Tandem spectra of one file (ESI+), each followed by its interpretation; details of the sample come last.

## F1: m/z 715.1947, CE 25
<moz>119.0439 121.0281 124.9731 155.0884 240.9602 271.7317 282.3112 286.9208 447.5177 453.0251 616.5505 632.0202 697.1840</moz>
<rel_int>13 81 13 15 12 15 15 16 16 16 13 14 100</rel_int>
<label>"C3H7N2O3+" "" "" "C9H15S+" "C6H3F2O6S+" "" "" "" "" "" "" "" "C31H35F2N2O12S+ (H2O lost)"</label>
Result: Level 4: C31H36F2N2O13S | [M+H]+. Elutes at 13.2 min.

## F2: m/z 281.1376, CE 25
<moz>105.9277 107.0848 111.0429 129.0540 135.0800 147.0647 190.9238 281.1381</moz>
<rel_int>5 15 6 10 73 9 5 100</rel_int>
<label>"" "C8H11+ (C7H10O5 lost)" "C6H7O2+ (C9H14O3 lost)" "C6H9O3+ (C9H12O2 lost)" "C9H11O+ (C6H10O4 lost)" "C6H11O4+ (C9H10O lost)" "" "C15H21O5+ (precursor)"</label>
Result: Composition C15H21O5+; not identified further. Elutes at 2.8 min.
Candidates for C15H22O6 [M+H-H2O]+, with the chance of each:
0.10 Cc1ccc(C2OC(CO)C(O)C(C(O)CO)O2)cc1C
0.05 Cc1ccc(C2OCC(O)C(C(O)C(O)CO)O2)cc1C
0.85 something else

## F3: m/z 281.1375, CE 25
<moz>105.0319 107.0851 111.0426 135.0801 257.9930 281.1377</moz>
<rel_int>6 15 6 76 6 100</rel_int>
<label>"" "C8H11+ (C7H10O5 lost)" "C6H7O2+ (C9H14O3 lost)" "C9H11O+ (C6H10O4 lost)" "" "C15H21O5+ (precursor)"</label>
Result: Composition C15H21O5+; not identified further. Elutes at 2.8 min.

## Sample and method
Source: Hevea pauciflora
Acquired on: Thermo LTQ XL
Method: positive mode, reversed phase C18
Material: latex
This injection: species: H. pauciflora; chromatography: Reversed phase; CERI L-column3 C18 Metal-Free column (100 x 2mm, 2µm); sample source: Latex
Data set: Comprehensive lipidomic analysis of six Hevea species and varieties related to latex biosynthesis
Accession: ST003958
